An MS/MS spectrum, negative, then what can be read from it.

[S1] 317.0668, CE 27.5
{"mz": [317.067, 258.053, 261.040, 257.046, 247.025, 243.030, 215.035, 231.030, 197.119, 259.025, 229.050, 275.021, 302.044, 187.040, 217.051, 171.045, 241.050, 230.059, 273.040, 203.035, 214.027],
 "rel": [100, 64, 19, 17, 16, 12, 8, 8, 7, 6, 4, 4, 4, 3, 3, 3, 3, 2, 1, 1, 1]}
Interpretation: The ion is C16H13O7-.

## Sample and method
Source given for the study: Coptis chinensis
Instrument: Q Exactive
Project: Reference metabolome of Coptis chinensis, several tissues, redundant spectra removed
